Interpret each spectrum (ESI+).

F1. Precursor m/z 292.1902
m=292.1899 i=100.0 (C17H26NO3+ (precursor))
m=154.0495 i=18.1 (C7H8NO3+)
m=140.0339 i=13.5 (C6H6NO3+)
m=257.0802 i=10.3
m=168.0652 i=6.1 (C8H10NO3+)
m=196.0966 i=5.0 (C10H14NO3+ loss of C7H12)
m=222.1118 i=3.8 (C12H16NO3+ loss of C5H10)
m=182.0808 i=3.2 (C9H12NO3+)
m=208.0962 i=3.1 (C11H14NO3+ loss of C6H12)
m=275.0904 i=3.1
m=69.0699 i=2.8 (C5H9+)
m=229.0853 i=2.4
m=97.1010 i=2.1 (C7H13+)
m=162.0545 i=1.9 (C9H8NO2+)
m=95.0853 i=1.7 (C7H11+)
m=177.0776 i=1.1
m=251.0912 i=1.1
m=137.1323 i=1.0 (C10H17+)
m=194.0806 i=1.0 (C10H12NO3+ loss of C7H14)
m=123.0799 i=0.9 (C8H11O+)
m=180.0652 i=0.8 (C9H10NO3+)
m=111.1167 i=0.8 (C8H15+)
Interpretation: C17H26NO3+; most likely C17H25NO3 as [M+H]+. No structure assigned. Retention time: 706 s.
Chance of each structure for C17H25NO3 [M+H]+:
  Fusaricide, CCC1Oc2ccn(O)c(=O)c2C2C(C)CC(C)CC12C: 0.22
  Chromenopyridin A, COn1ccc2c(c1=O)C1C(C)CC(C)CC1(C)C(C)O2: 0.03
  CCC1CC(C)CC2(C)C(C)Oc3ccn(O)c(=O)c3C12 (in silico): 0.03
  something else: 0.72

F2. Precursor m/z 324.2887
m=62.0601 i=100.0 (C2H8NO+)
m=324.2882 i=15.6 (C20H38NO2+ (precursor))
m=81.0697 i=8.7 (C6H9+)
m=95.0854 i=8.3 (C7H11+)
m=67.0542 i=7.3 (C5H7+)
m=109.1008 i=6.0 (C8H13+)
m=69.0698 i=5.5 (C5H9+)
m=306.2780 i=5.2 (C20H36NO+ loss of H2O)
m=107.0852 i=3.6
m=83.0853 i=3.5
m=307.2641 i=3.4
m=93.0697 i=3.4
m=97.1011 i=3.4
m=292.1891 i=3.2
Interpretation: Lipid NAE 18:2 (C20H37NO2, [M+H]+); chains and positions are not fixed. Retention time: 707 s.

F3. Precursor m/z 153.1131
m=112.0868 i=100.0 (C5H10N3+ loss of C2H3N)
m=153.1129 i=67.8 (C7H13N4+ (precursor))
m=111.0914 i=39.1 (C6H11N2+ loss of CH2N2)
m=111.0797 i=33.5
m=136.0866 i=33.2 (C7H10N3+ loss of NH3)
m=112.0177 i=28.8
m=112.0503 i=26.1
m=95.0601 i=23.1 (C5H7N2+ loss of C2H6N2)
m=110.0712 i=22.0 (C5H8N3+ loss of C2H5N)
m=135.0802 i=21.0
m=83.0490 i=18.8
m=110.0599 i=17.1
m=70.0651 i=16.8 (C4H8N+ loss of C3H5N3)
m=93.0697 i=14.3
m=107.0853 i=14.3
m=83.0601 i=13.8 (C4H7N2+ loss of C3H6N2)
m=111.0200 i=13.4
m=109.0758 i=13.1 (C6H9N2+ loss of CH4N2)
m=125.0958 i=12.8
m=136.0390 i=12.4
m=71.0603 i=10.2 (C3H7N2+ loss of C4H6N2)
m=68.0494 i=9.4 (C4H6N+ loss of C3H7N3)
Interpretation: The ion is C7H13N4+. Retention time: 708 s.

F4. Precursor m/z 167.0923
m=125.0819 i=100.0 (C5H9N4+ loss of C2H2O)
m=124.0867 i=13.6 (C6H10N3+ loss of HNCO)
m=167.0923 i=13.1 (C7H11N4O+ (precursor))
m=150.1022 i=4.5
m=109.0760 i=3.7
m=83.0601 i=3.6
Interpretation: C7H11N4O+; most likely C7H10N4O as [M+H]+. No structure assigned. Class: Organonitrogen compounds. Retention time: 708 s.
Chance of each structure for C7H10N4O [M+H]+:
  CC(=O)Nc1nc(C)nc(C)n1 (in silico): 0.06
  CC(=O)Nc1nnc(C)c(C)n1 (in silico): 0.05
  N-[6-(methylamino)pyrimidin-4-yl]acetamide, CNc1cc(NC(C)=O)ncn1: 0.04
  something else: 0.85

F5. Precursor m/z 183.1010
m=183.1011 i=100.0 (C10H15O3+ (precursor))
m=123.0437 i=14.1 (C7H7O2+ loss of C3H8O)
m=111.0438 i=13.4 (C6H7O2+ loss of C4H8O)
m=165.0906 i=13.0 (C10H13O2+ loss of H2O)
m=141.9830 i=12.0
m=139.0751 i=12.0 (C8H11O2+ loss of C2H4O)
m=125.0594 i=11.6 (C7H9O2+ loss of C3H6O)
m=118.9670 i=8.5
m=167.0700 i=6.6 (C9H11O3+ loss of CH4)
m=123.0801 i=5.1 (C8H11O+ loss of C2H4O2)
m=55.0544 i=4.6 (C4H7+)
m=95.0853 i=4.0 (C7H11+ loss of C3H4O3)
m=142.0496 i=3.9
m=140.0338 i=3.8
m=83.0489 i=3.7 (C5H7O+)
m=119.0851 i=3.6 (C9H11+ loss of CH2O2 + H2O)
m=101.0343 i=3.1
m=93.0697 i=2.9 (C7H9+ loss of C3H6O3)
m=97.0646 i=2.7 (C6H9O+ loss of C4H6O2)
m=95.0488 i=2.6 (C6H7O+ loss of C4H8O2)
m=147.0799 i=2.5 (C10H11O+ loss of 2 H2O)
m=137.0958 i=2.4 (C9H13O+ loss of CH2O2)
Interpretation: The ion is C10H15O3+. Retention time: 708 s.

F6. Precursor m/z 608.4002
m=194.1173 i=100.0 (C11H16NO2+)
m=453.3060 i=53.3 (C23H41N4O5+)
m=157.0968 i=38.9 (C7H13N2O2+)
m=481.3006 i=38.3 (C24H41N4O6+)
m=114.0547 i=30.5 (C5H8NO2+)
m=58.0653 i=26.5 (C3H8N+)
m=608.4003 i=19.6 (C31H54N5O7+ (precursor))
m=100.1119 i=15.1 (C6H14N+)
m=368.2540 i=11.1 (C19H34N3O4+)
m=86.0598 i=10.9 (C4H8NO+)
m=175.1074 i=10.7 (C7H15N2O3+)
m=271.1642 i=10.6 (C13H23N2O4+)
m=212.1272 i=9.6 (C11H18NO3+)
m=454.3084 i=8.8
m=340.2214 i=8.3 (C17H30N3O4+)
m=213.1591 i=8.1 (C11H21N2O2+)
m=166.1226 i=5.7 (C10H16NO+)
m=482.3024 i=5.7
m=255.1702 i=5.5 (C13H23N2O3+)
m=283.1649 i=5.1 (C14H23N2O4+)
m=279.2067 i=4.6 (C16H27N2O2+)
m=195.1206 i=4.6
Interpretation: C31H54N5O7+; most likely C31H53N5O7 as [M+H]+. No structure assigned. Class: Peptidomimetics. Retention time: 708 s.
Chance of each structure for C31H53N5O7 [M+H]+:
  CCC(C)C1NC(=O)C2CCCN2C(=O)C(C(C)CC)OC(=O)CCNC(=O)C(C)N(C)C(=O)C(C(C)CC)N(C)C1=O: 0.07
  CCC(C)C1N=C(O)C2CCCN2C(=O)C(CC(C)C)OC(=O)CCN=C(O)C(C)N(C)C(=O)C(C(C)CC)N(C)C1=O: 0.06
  something else: 0.87

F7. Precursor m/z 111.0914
m=111.0914 i=100.0 (C6H11N2+ (precursor))
m=70.0651 i=21.9 (C4H8N+ loss of C2H3N)
m=69.0447 i=8.1 (C3H5N2+ loss of C3H6)
m=68.0494 i=7.6 (C4H6N+ loss of C2H5N)
m=71.0603 i=6.5 (C3H7N2+ loss of C3H4)
m=94.0648 i=5.1 (C6H8N+ loss of NH3)
m=95.0602 i=3.9 (C5H7N2+ loss of CH4)
m=85.0758 i=3.4 (C4H9N2+ loss of C2H2)
m=83.0602 i=3.2 (C4H7N2+ loss of C2H4)
m=84.0805 i=2.9 (C5H10N+ loss of HCN)
m=56.0496 i=2.4 (C3H6N+ loss of C3H5N)
m=96.0680 i=1.6
m=54.0341 i=1.3 (C3H4N+ loss of C3H7N)
m=93.0444 i=1.3
m=81.0446 i=1.0 (C4H5N2+ loss of C2H6)
m=85.0394 i=0.9
m=82.0650 i=0.9 (C5H8N+ loss of CH3N)
m=58.0652 i=0.9
m=55.0544 i=0.7
m=83.0853 i=0.7
m=96.0553 i=0.7
Interpretation: The ion is C6H11N2+. Retention time: 709 s.

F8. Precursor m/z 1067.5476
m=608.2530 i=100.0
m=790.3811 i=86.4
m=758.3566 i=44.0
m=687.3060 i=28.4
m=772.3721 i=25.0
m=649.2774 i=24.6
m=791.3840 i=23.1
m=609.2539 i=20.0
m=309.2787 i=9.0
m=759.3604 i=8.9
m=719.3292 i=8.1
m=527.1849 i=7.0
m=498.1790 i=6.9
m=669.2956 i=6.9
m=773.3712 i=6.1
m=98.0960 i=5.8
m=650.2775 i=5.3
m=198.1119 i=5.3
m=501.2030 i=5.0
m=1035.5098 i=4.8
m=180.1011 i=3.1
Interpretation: Unknown. Retention time: 710 s.

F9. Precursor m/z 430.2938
m=214.1068 i=100.0 (C10H16NO4+)
m=412.2833 i=52.9 (C26H38NO3+ loss of H2O)
m=170.1171 i=28.1 (C9H16NO2+ from *c1c(O)c(C(C)CC)n(C)c1O)
m=182.1172 i=27.0 (C10H16NO2+)
m=394.2727 i=11.1 (C26H36NO2+ loss of 2 H2O)
m=161.1321 i=10.8 (C12H17+)
m=340.2258 i=10.7 (C22H30NO2+ loss of C4H10O2)
m=413.2868 i=9.5
m=196.0961 i=7.5 (C10H14NO3+ from *C(=O)c1c(O)c(C(C)CC)n(C)c1O)
m=225.1635 i=6.7 (C17H21+)
m=358.2362 i=6.6 (C22H32NO3+ from *C1C=CC2CC(C)CC(C)C2C1C(=O)c1c(O)c(C(C)CC)n(C)c1O)
m=196.1329 i=6.5 (C11H18NO2+)
m=163.1478 i=6.1 (C12H19+)
m=430.2941 i=5.1 (C26H40NO4+ (precursor))
m=355.2133 i=5.1
m=215.1101 i=4.9
m=213.1632 i=4.8 (C16H21+)
m=316.2255 i=4.7 (C20H30NO2+)
m=119.0853 i=4.2 (C9H11+)
m=145.1008 i=4.0 (C11H13+)
m=105.0697 i=3.9 (C8H9+)
m=243.1739 i=3.7 (C17H23O+)
Interpretation: [M+H]+ of C26H39NO4; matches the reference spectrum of CCC(C)c1c(O)c(C(=O)C2C3C(C)CC(C)CC3C=CC2C2(C)OC2C)c(O)n1C. Retention time: 711 s.

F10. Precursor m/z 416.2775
m=200.0912 i=100.0 (C9H14NO4+)
m=398.2675 i=79.8 (C25H36NO3+ loss of H2O)
m=58.0653 i=75.5 (C3H8N+)
m=134.0961 i=39.6 (C9H12N+)
m=393.1297 i=36.1
m=370.1146 i=29.9
m=312.1696 i=28.3
m=156.1016 i=26.7 (C8H14NO2+)
m=168.1016 i=26.1 (C9H14NO2+)
m=143.0810 i=23.2
m=380.2563 i=18.3 (C25H34NO2+ loss of 2 H2O)
m=171.1485 i=17.0
m=399.2717 i=13.0
m=161.1322 i=13.0 (C12H17+)
m=115.0862 i=12.7
m=313.1721 i=12.3
m=256.1804 i=11.3
m=238.1538 i=11.2
m=344.2201 i=11.0 (C21H30NO3+ loss of C4H8O)
m=375.1183 i=11.0
m=326.2099 i=10.9 (C21H28NO2+ loss of C4H10O2)
m=119.0851 i=10.5 (C9H11+)
Interpretation: C25H38NO4+; most likely C25H37NO4 as [M+H]+. No structure assigned. Retention time: 711 s.
Chance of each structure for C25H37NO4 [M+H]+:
  CC1CC(C)C2C(C=CC(C3(C)OC3C)C2C(=O)C2=C(O)C(C(C)C)N(C)C2=O)C1: 0.27
  something else: 0.73

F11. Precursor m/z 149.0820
m=67.0291 i=100.0 (C3H3N2+ loss of C4H6N2)
m=149.0820 i=29.3 (C7H9N4+ (precursor))
m=108.0681 i=9.9
m=122.0710 i=9.5 (C6H8N3+ loss of HCN)
m=107.0601 i=8.6 (C6H7N2+ loss of CH2N2)
m=109.0761 i=4.1 (C6H9N2+ loss of CN2)
m=66.0338 i=3.2
Interpretation: The ion is C7H9N4+. Retention time: 712 s.

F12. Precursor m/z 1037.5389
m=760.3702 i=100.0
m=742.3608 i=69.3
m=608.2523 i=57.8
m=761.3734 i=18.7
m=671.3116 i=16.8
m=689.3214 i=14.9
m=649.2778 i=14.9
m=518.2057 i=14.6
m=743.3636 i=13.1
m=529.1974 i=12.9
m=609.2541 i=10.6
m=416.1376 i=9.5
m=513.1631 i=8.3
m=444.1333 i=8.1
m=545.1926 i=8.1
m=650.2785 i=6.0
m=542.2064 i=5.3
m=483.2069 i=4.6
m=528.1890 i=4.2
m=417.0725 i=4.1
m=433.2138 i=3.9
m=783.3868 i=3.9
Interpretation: Unknown. Retention time: 712 s.

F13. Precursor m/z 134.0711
m=134.0708 i=100.0 (C7H8N3+ (precursor))
m=79.0539 i=4.4 (C6H7+ loss of CHN3)
m=93.0445 i=4.4 (C5H5N2+ loss of C2H3N)
m=107.0487 i=3.2
m=107.0600 i=3.1 (C6H7N2+ loss of HCN)
m=94.0523 i=2.8 (C5H6N2+•)
m=106.0649 i=1.1
m=108.0680 i=1.1 (C6H8N2+•)
m=95.0602 i=1.1 (C5H7N2+ loss of C2HN)
m=105.0697 i=1.0
m=91.0538 i=1.0
m=107.0855 i=1.0
m=123.0433 i=0.8
m=93.0699 i=0.7
m=88.0217 i=0.6
m=66.0337 i=0.6 (C4H4N+ loss of C3H4N2)
Interpretation: The ion is C7H8N3+. Retention time: 713 s.

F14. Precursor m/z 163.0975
m=122.0710 i=100.0 (C6H8N3+ loss of C2H3N)
m=163.0974 i=97.2 (C8H11N4+ (precursor))
m=81.0446 i=56.7 (C4H5N2+ loss of C4H6N2)
m=82.0523 i=53.2
m=123.0791 i=50.2 (C6H9N3+•)
m=54.0340 i=43.0 (C3H4N+)
m=123.0438 i=38.1
m=136.0866 i=36.5 (C7H10N3+ loss of HCN)
m=140.0815 i=20.5
m=95.0601 i=12.0 (C5H7N2+ loss of C3H4N2)
m=121.0639 i=10.9 (C6H7N3+•)
m=95.0490 i=9.1
m=123.0547 i=5.5
m=121.0753 i=4.7 (C7H9N2+ loss of CH2N2)
m=80.0367 i=4.5
m=120.0555 i=4.2 (C6H6N3+ loss of C2H5N)
m=105.0696 i=3.6
Interpretation: The ion is C8H11N4+. Retention time: 714 s.

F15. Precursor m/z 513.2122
m=275.1174 i=100.0 (C18H15N2O+)
m=131.0490 i=42.4 (C9H7O+)
m=261.1023 i=30.6 (C17H13N2O+)
m=495.2018 i=26.3 (C29H27N4O4+ loss of H2O)
m=145.0762 i=23.1 (C9H9N2+)
m=120.0808 i=6.9 (C8H10N+)
m=233.1069 i=6.1 (C16H13N2+)
m=330.1239 i=5.9 (C20H16N3O2+)
m=263.1175 i=5.1 (C17H15N2O+)
m=262.1067 i=4.7
m=276.1205 i=4.2
m=270.2790 i=4.1
m=382.2641 i=3.8
m=63.9838 i=3.4
m=235.9534 i=3.4
m=121.8490 i=3.3
Interpretation: C29H29N4O5+; most likely C29H28N4O5 as [M+H]+. No structure assigned. Class: Carboxylic acids and derivatives. Retention time: 715 s.

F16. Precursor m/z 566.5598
m=184.1692 i=100.0 (C11H22NO+)
m=566.5598 i=59.3 (C35H72N3O2+ (precursor))
m=170.1534 i=7.7 (C10H20NO+)
m=185.1723 i=7.1
m=366.3708 i=6.6 (C24H48NO+)
m=127.1116 i=5.1 (C8H15O+)
m=72.0806 i=3.4
Interpretation: C35H72N3O2+; most likely C35H71N3O2 as [M+H]+. No structure assigned. Class: Fatty Acyls. Retention time: 716 s.
Chance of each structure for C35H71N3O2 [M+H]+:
  CCCCCCCCCCCCCCCCCCCC(=O)NCCCCNCCCNC(=O)CCCCCCC (in silico): 0.14
  something else: 0.86

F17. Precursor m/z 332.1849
m=332.1843 i=100.0 (C19H26NO4+ (precursor))
m=182.0441 i=8.0 (C8H8NO4+)
m=292.1898 i=6.2
m=135.1166 i=5.2 (C10H15+)
m=304.1908 i=5.0 (C18H26NO3+ loss of CO)
m=69.9879 i=3.1
m=210.0758 i=3.1 (C10H12NO4+)
m=95.0852 i=2.7 (C7H11+)
m=149.1318 i=2.7 (C11H17+)
m=91.0540 i=2.6 (C7H7+)
m=314.1738 i=2.2 (C19H24NO3+ loss of H2O)
m=109.1008 i=2.1 (C8H13+)
m=93.0696 i=2.0 (C7H9+)
m=154.0493 i=1.9 (C7H8NO3+)
m=191.1789 i=1.8 (C14H23+)
m=81.0698 i=1.7 (C6H9+)
m=277.1303 i=1.7 (C15H19NO4+•)
m=107.0852 i=1.7 (C8H11+)
m=121.1009 i=1.5 (C9H13+)
m=140.0344 i=1.5 (C6H6NO3+)
m=264.1221 i=1.0 (C14H18NO4+ loss of C5H8)
m=56.0497 i=0.9 (C3H6N+)
Interpretation: The ion is C19H26NO4+. Retention time: 716 s.

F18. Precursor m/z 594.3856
m=194.1172 i=100.0 (C11H16NO2+)
m=114.0547 i=45.8 (C5H8NO2+)
m=453.3057 i=45.5 (C23H41N4O5+)
m=157.0967 i=31.9 (C7H13N2O2+)
m=481.3008 i=30.8 (C24H41N4O6+)
m=594.3858 i=25.6 (C30H52N5O7+ (precursor))
m=439.2890 i=22.7
m=58.0652 i=22.6 (C3H8N+)
m=212.1281 i=17.3 (C11H18NO3+)
m=271.1638 i=13.5 (C13H23N2O4+)
m=467.2846 i=12.8
m=368.2540 i=12.6 (C19H34N3O4+)
m=86.0599 i=12.4 (C4H8NO+)
m=340.2220 i=11.8 (C17H30N3O4+)
m=86.0963 i=10.5 (C5H12N+)
m=100.1120 i=10.5
m=175.1078 i=9.9 (C7H15N2O3+)
m=454.3081 i=9.2
m=199.1432 i=5.2 (C10H19N2O2+)
m=184.1326 i=4.7 (C10H18NO2+)
m=143.0815 i=4.7
m=255.1691 i=4.6 (C13H23N2O3+)
Interpretation: Formula C30H51N5O7, ion [M+H]+. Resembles Destruxin B (CCC(C)C1NC(=O)C2CCCN2C(=O)C(CC(C)C)OC(=O)CCNC(=O)C(C)N(C)C(=O)C(C(C)C)N(C)C1=O) but not peak for peak; possibly an isomer. Belongs to Organic acids and derivatives / Peptidomimetics. Retention time: 716 s.

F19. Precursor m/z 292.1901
m=292.1899 i=100.0 (C17H26NO3+ (precursor))
m=154.0495 i=17.7 (C7H8NO3+)
m=140.0339 i=13.8 (C6H6NO3+)
m=257.0804 i=8.9
m=168.0651 i=5.9 (C8H10NO3+)
m=196.0966 i=4.7 (C10H14NO3+ loss of C7H12)
m=222.1122 i=3.8 (C12H16NO3+ loss of C5H10)
m=208.0964 i=3.3 (C11H14NO3+ loss of C6H12)
m=182.0808 i=3.3 (C9H12NO3+)
m=275.0909 i=3.2
m=69.0698 i=3.0 (C5H9+)
m=229.0855 i=2.0
m=97.1012 i=1.5 (C7H13+)
m=95.0854 i=1.4 (C7H11+)
m=162.0544 i=1.3 (C9H8NO2+)
m=81.0699 i=1.2 (C6H9+)
m=251.0912 i=1.1
m=194.0805 i=1.1 (C10H12NO3+ loss of C7H14)
m=180.0652 i=1.1 (C9H10NO3+)
m=137.1324 i=1.0 (C10H17+)
m=177.0780 i=0.9
m=123.0801 i=0.9 (C8H11O+)
Interpretation: C17H26NO3+; most likely C17H25NO3 as [M+H]+. No structure assigned. Retention time: 717 s.
Chance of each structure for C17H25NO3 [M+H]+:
  Fusaricide, CCC1Oc2ccn(O)c(=O)c2C2C(C)CC(C)CC12C: 0.22
  Chromenopyridin A, COn1ccc2c(c1=O)C1C(C)CC(C)CC1(C)C(C)O2: 0.03
  CCC1CC(C)CC2(C)C(C)Oc3ccn(O)c(=O)c3C12 (in silico): 0.03
  something else: 0.72

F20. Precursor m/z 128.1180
m=111.0914 i=100.0 (C6H11N2+ loss of NH3)
m=70.0651 i=22.3 (C4H8N+ loss of C2H6N2)
m=128.1179 i=20.3 (C6H14N3+ (precursor))
m=59.0605 i=7.1 (C2H7N2+ loss of C4H7N)
m=85.0759 i=6.6 (C4H9N2+ loss of C2H5N)
m=112.0946 i=4.6
m=84.0806 i=3.5
m=83.0602 i=3.3
m=58.0653 i=3.2
Interpretation: The ion is C6H14N3+. Retention time: 717 s.
Chance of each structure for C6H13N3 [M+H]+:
  2-(2-methyl-4,5-dihydroimidazol-1-yl)ethanamine, CC1=NCCN1CCN: 0.10
  something else: 0.90

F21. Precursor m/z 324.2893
m=62.0601 i=100.0 (C2H8NO+)
m=324.2878 i=18.1 (C20H38NO2+ (precursor))
m=81.0697 i=12.0 (C6H9+)
m=95.0854 i=9.1 (C7H11+)
m=109.1010 i=5.9 (C8H13+)
m=67.0542 i=5.8 (C5H7+)
m=69.0700 i=4.7 (C5H9+)
m=83.0852 i=4.4 (C6H11+)
m=307.2613 i=4.0
m=306.2785 i=3.4
m=284.2935 i=3.3
m=123.1166 i=3.2
m=284.1624 i=3.2
m=292.1899 i=3.1
Interpretation: Lipid NAE 18:2 (C20H37NO2, [M+H]+); chains and positions are not fixed. Retention time: 717 s.

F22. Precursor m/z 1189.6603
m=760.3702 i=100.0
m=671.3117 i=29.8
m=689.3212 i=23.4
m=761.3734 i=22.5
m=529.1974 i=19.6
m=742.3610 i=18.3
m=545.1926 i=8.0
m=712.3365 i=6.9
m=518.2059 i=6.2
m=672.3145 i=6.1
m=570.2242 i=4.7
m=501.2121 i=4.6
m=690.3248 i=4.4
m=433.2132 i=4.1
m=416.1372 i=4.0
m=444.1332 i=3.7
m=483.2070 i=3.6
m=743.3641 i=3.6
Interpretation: Unknown. Retention time: 718 s.

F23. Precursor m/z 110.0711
m=110.0711 i=100.0 (C5H8N3+ (precursor))
m=69.0447 i=17.0 (C3H5N2+ loss of C2H3N)
m=70.0651 i=10.4 (C4H8N+ loss of CN2)
m=68.0494 i=7.5 (C4H6N+ loss of CH2N2)
m=83.0602 i=4.9 (C4H7N2+ loss of HCN)
m=93.0445 i=2.6 (C5H5N2+ loss of NH3)
m=94.0650 i=2.6
m=87.0038 i=1.8
m=82.0650 i=1.7
m=56.0497 i=1.2 (C3H6N+ loss of C2H2N2)
m=84.0804 i=1.1
m=67.0544 i=1.1
m=88.0038 i=0.9
m=96.0681 i=0.8
m=81.0447 i=0.7 (C4H5N2+ loss of CH3N)
m=97.0093 i=0.7
Interpretation: The ion is C5H8N3+. Retention time: 718 s.

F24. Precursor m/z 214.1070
m=172.0964 i=100.0 (C8H14NO3+ loss of C2H2O)
m=214.1068 i=77.5 (C10H16NO4+ (precursor))
m=57.0701 i=13.8 (C4H9+)
m=196.0961 i=12.1 (C10H14NO3+ loss of H2O)
m=88.0756 i=9.7 (C4H10NO+)
m=85.0647 i=7.4 (C5H9O+)
m=86.0962 i=6.8 (C5H12N+)
m=140.0340 i=6.8 (C6H6NO3+ loss of C4H10O)
m=173.0999 i=4.8
m=154.0860 i=4.1 (C8H12NO2+ loss of C2H4O2)
m=112.0755 i=3.8
m=195.0644 i=3.6
m=69.0698 i=3.6
m=173.0823 i=3.5
m=102.0185 i=3.3
m=95.0852 i=3.2
Interpretation: The ion is C10H16NO4+. Retention time: 719 s.

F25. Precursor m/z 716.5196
m=306.2784 i=100.0 (C20H36NO+)
m=575.5018 i=20.6 (C37H67O4+)
m=313.2729 i=19.6 (C19H37O3+)
m=282.2784 i=16.9 (C18H36NO+)
m=307.2816 i=11.2
m=95.0854 i=11.1 (C7H11+)
m=81.0697 i=9.7 (C6H9+)
m=57.0700 i=7.0 (C4H9+)
m=67.0542 i=6.4 (C5H7+)
m=71.0854 i=6.2 (C5H11+)
m=109.1008 i=6.1 (C8H13+)
m=83.0853 i=4.6 (C6H11+)
m=576.5046 i=4.1
m=85.1009 i=4.0 (C6H13+)
m=69.0698 i=3.9
m=337.2721 i=3.9
m=123.1165 i=3.5
Interpretation: Lipid PE 34:2 (C39H74NO8P, [M+H]+); chains and positions are not fixed. Retention time: 720 s.

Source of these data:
Species named by the depositors: Alternaria
Mass spectrometer: Q Exactive
Study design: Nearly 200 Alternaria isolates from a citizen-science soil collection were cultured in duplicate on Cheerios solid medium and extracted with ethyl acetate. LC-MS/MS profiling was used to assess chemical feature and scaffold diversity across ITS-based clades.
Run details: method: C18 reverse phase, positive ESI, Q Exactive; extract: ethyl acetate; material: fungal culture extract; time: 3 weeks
Dataset: Chemical and Genetic Fungal Diversity
Tags: LCMS, ALTERNARIA
